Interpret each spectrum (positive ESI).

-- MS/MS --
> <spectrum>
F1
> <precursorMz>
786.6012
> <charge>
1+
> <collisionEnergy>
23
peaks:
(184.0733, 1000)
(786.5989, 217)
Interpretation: [M+H]+ of PC 36:2, C44H84NO8P (rule-based lipid annotation). Elutes at 1347 s.
Peaks:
184.0733 = C5H15NO4P+
786.5989 = precursor

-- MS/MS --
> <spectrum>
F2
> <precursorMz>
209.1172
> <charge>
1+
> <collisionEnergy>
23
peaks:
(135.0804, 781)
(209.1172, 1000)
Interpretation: Composition C12H17O3+; not identified further. Elutes at 1348 s.
Peaks:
135.0804 = C9H11O+
209.1172 = precursor

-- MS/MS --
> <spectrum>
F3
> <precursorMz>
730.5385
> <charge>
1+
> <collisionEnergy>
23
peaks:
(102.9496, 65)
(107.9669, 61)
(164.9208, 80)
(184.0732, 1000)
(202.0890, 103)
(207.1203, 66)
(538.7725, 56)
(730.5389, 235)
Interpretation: Lipid: PC 32:2 (C40H76NO8P, [M+H]+). Elutes at 1353 s.
Peaks:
184.0732 = C5H15NO4P+
730.5389 = precursor

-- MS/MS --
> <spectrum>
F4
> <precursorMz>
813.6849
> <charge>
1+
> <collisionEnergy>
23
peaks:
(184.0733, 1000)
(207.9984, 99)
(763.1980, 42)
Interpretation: Fragments are those of a sphingomyelin. Mass fits SM 42:2;O2, C47H93N2O6P, as [M+H]+. Elutes at 1354 s.
Peaks:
184.0733 = C5H15NO4P+

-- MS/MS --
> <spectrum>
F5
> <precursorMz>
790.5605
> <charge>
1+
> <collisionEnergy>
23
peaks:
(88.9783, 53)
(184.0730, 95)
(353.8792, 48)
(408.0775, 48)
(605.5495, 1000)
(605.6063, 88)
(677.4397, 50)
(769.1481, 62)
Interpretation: phosphatidylserine; PS 36:1; C42H80NO10P; [M+H]+. Sum composition; the individual chains are not resolved. Elutes at 1355 s.
Peaks:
605.5495 = C39H73O4+
677.4397 = C35H66O10P+

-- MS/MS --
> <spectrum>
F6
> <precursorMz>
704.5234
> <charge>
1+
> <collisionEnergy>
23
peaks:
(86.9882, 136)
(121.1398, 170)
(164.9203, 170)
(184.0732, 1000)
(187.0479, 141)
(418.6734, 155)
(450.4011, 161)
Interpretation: Level 3: PC 30:1 | C38H74NO8P | [M+H]+. Only the total of carbons and double bonds is known. Elutes at 1356 s.
Peaks:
184.0732 = C5H15NO4P+
187.0479 = C7H9NO5+•

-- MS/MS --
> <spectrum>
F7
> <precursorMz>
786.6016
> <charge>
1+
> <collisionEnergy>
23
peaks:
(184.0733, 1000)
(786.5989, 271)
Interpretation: Fragments are those of a phosphatidylcholine. Mass fits PC 36:2, C44H84NO8P, as [M+H]+. Only the total of carbons and double bonds is known. Elutes at 1357 s.
Peaks:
184.0733 = C5H15NO4P+
786.5989 = precursor

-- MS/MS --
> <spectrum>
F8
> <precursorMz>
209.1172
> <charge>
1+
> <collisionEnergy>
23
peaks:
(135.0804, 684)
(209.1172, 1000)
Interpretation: Composition C12H17O3+; not identified further. Elutes at 1358 s.
Peaks:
135.0804 = C9H11O+
209.1172 = precursor

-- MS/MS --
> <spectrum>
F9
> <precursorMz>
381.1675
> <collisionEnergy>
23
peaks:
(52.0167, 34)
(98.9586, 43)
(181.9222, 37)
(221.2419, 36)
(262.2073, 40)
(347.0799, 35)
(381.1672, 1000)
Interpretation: Unknown. Elutes at 1358 s.

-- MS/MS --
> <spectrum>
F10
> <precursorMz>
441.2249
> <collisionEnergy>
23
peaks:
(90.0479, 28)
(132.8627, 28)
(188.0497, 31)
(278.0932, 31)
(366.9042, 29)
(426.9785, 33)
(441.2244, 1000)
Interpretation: Not annotated. Elutes at 1362 s.

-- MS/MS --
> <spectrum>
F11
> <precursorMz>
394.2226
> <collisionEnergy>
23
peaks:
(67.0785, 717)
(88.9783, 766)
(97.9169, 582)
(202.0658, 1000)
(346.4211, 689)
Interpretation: Unknown. Elutes at 1363 s.

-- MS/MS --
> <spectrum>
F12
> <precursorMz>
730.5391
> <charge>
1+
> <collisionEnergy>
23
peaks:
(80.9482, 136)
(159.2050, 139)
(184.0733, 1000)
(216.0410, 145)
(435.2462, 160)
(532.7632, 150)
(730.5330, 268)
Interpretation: Level 3: PC 32:2 | C40H76NO8P | [M+H]+. Only the total of carbons and double bonds is known. Elutes at 1364 s.
Peaks:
184.0733 = C5H15NO4P+
216.0410 = C8H11NO4P+
730.5330 = precursor

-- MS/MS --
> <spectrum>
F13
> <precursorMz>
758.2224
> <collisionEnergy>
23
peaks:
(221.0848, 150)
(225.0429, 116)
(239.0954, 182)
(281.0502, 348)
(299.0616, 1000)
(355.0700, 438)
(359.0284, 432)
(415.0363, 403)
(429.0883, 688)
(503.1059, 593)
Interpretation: No confident match or formula. Elutes at 1364 s.

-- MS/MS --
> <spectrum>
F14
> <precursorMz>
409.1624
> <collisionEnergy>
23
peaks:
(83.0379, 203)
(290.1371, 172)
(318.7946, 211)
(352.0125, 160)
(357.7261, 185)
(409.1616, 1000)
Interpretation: Unassigned. Elutes at 1366 s.

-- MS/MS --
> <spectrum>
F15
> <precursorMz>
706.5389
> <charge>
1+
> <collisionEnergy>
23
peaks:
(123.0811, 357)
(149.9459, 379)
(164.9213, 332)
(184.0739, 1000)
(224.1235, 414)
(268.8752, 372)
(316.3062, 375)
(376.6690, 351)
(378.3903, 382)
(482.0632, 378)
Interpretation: [M+H]+ of PC 30:0, C38H76NO8P (rule-based lipid annotation). Elutes at 1367 s.
Peaks:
123.0811 = C8H11O+
184.0739 = C5H15NO4P+

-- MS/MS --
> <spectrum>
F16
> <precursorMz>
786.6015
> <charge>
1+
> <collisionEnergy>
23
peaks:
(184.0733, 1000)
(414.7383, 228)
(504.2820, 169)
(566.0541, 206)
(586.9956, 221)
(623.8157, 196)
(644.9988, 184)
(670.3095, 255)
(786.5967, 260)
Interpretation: Fragments are those of a phosphatidylcholine. Mass fits PC 36:2, C44H84NO8P, as [M+H]+. Only the total of carbons and double bonds is known. Elutes at 1368 s.
Peaks:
184.0733 = C5H15NO4P+
786.5967 = precursor

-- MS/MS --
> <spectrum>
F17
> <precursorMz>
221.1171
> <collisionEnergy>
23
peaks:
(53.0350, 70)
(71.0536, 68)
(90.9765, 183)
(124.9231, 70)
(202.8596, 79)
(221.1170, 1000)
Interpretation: Unknown. Elutes at 1371 s.

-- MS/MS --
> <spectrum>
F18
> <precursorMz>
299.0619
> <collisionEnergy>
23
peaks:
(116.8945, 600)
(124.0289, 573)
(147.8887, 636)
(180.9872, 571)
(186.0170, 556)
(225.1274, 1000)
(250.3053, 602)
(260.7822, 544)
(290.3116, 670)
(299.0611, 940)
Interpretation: No confident match or formula. Elutes at 1374 s.

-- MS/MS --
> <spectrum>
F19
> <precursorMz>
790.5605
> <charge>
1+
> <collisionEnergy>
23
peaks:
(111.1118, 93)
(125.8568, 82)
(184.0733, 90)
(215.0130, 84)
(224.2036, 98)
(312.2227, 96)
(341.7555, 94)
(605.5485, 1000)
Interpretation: PS 36:1, C42H80NO10P, [M+H]+; phosphatidylserine by its class-specific fragments. Only the total of carbons and double bonds is known. Elutes at 1377 s.
Peaks:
605.5485 = C39H73O4+

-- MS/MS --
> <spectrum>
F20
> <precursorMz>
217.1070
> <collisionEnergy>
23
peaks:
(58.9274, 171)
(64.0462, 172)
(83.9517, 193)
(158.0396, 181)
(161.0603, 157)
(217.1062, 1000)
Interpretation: Unassigned. Elutes at 1378 s.

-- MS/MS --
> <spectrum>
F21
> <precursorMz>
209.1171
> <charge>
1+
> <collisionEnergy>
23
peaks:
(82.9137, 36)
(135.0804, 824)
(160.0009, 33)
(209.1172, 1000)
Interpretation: Composition C12H17O3+; not identified further. Elutes at 1380 s.
Peaks:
135.0804 = C9H11O+
209.1172 = precursor

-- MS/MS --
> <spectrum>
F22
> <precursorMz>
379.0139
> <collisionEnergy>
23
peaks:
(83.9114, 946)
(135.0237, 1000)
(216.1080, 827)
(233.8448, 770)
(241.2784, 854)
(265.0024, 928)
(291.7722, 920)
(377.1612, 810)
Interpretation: No confident match or formula. Elutes at 1381 s.

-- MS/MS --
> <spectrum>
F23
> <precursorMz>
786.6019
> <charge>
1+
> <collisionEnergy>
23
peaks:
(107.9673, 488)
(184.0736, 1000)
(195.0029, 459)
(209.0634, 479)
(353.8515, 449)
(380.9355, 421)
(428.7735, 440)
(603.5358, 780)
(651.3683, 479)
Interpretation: [M+H]+ of PC 36:2, C44H84NO8P (rule-based lipid annotation). Only the total of carbons and double bonds is known. Elutes at 1381 s.
Peaks:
184.0736 = C5H15NO4P+
603.5358 = C39H71O4+

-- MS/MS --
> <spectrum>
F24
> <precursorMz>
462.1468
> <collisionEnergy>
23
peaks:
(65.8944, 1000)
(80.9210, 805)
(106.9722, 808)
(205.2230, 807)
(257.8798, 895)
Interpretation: Unassigned. Elutes at 1384 s.

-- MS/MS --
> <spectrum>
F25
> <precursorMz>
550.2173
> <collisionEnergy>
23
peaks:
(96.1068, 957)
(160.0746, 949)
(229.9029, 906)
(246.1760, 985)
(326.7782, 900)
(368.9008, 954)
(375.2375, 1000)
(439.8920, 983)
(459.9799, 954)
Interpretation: Unknown. Elutes at 1384 s.

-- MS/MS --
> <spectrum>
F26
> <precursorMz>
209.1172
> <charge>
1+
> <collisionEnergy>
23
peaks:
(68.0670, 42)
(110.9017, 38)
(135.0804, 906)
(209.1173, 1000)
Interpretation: Composition C12H17O3+; not identified further. Elutes at 1391 s.
Peaks:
135.0804 = C9H11O+
209.1173 = precursor

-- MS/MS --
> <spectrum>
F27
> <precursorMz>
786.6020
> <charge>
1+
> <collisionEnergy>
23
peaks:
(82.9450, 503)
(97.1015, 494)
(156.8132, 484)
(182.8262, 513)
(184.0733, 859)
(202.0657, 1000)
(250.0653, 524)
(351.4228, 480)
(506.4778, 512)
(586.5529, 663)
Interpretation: Fragments are those of a phosphatidylcholine. Mass fits PC 36:2, C44H84NO8P, as [M+H]+. Elutes at 1392 s.
Peaks:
97.1015 = C7H13+
184.0733 = C5H15NO4P+
202.0657 = C15H8N+

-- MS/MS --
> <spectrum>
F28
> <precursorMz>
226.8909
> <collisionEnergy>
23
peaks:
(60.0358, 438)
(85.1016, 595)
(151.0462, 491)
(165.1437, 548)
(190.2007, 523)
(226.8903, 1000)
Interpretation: Unknown. Elutes at 1396 s.

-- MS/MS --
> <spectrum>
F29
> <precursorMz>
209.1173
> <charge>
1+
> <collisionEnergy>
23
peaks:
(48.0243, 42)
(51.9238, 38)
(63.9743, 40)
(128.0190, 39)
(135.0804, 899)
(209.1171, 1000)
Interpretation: Composition C12H17O3+; not identified further. Elutes at 1401 s.
Peaks:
135.0804 = C9H11O+
209.1171 = precursor

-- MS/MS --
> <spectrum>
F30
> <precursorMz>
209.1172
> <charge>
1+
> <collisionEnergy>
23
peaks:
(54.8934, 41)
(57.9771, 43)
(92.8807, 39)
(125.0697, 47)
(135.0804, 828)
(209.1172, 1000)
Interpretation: Composition C12H17O3+; not identified further. Elutes at 1412 s.
Peaks:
135.0804 = C9H11O+
209.1172 = precursor

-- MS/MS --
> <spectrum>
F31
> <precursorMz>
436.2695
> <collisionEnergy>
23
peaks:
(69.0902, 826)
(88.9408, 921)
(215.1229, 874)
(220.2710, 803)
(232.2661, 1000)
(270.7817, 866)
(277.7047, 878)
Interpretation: Unknown. Elutes at 1415 s.

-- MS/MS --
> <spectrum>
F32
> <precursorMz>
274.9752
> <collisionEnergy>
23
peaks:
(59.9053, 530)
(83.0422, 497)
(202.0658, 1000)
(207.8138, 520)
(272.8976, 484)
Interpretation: Not annotated. Elutes at 1415 s.

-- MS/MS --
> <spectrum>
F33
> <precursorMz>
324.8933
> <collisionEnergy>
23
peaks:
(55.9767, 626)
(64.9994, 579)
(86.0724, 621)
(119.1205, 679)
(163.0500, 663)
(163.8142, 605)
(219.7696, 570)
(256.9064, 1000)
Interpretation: No confident match or formula. Elutes at 1421 s.

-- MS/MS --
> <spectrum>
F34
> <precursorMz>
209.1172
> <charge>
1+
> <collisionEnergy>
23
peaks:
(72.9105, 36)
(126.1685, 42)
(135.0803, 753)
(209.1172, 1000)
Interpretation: Composition C12H17O3+; not identified further. Elutes at 1433 s.
Peaks:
135.0803 = C9H11O+
209.1172 = precursor

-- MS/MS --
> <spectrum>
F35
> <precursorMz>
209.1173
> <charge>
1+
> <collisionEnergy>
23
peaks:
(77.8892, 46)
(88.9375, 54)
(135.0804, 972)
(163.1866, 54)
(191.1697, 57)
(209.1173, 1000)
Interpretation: Composition C12H17O3+; not identified further. Elutes at 1455 s.
Peaks:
135.0804 = C9H11O+
209.1173 = precursor

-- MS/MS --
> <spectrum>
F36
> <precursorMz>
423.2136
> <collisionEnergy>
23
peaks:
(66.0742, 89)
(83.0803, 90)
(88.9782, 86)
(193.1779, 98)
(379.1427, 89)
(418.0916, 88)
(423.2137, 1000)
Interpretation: Not annotated. Elutes at 1462 s.

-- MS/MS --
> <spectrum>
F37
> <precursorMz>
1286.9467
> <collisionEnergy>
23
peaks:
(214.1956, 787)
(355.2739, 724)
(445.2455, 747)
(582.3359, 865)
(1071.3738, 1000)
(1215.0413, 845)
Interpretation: No annotation. Elutes at 1464 s.

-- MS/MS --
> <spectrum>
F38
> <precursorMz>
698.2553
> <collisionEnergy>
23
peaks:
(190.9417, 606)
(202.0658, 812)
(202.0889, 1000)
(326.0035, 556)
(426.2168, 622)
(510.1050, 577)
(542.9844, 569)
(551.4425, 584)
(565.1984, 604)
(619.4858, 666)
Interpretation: No annotation. Elutes at 1468 s.

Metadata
Species: Homo sapiens
Acquired on: Thermo Orbitrap Exploris 240
Study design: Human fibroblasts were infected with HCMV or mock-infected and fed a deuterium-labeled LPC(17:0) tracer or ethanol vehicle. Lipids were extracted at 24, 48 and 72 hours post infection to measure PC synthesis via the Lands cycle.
Treatment: mock infection
Material: cultured fibroblast cells
Strain: HFF-hTERT fibroblasts
Time: 72 hours post infection
Sample metadata: infection status: Uninfected
Dataset: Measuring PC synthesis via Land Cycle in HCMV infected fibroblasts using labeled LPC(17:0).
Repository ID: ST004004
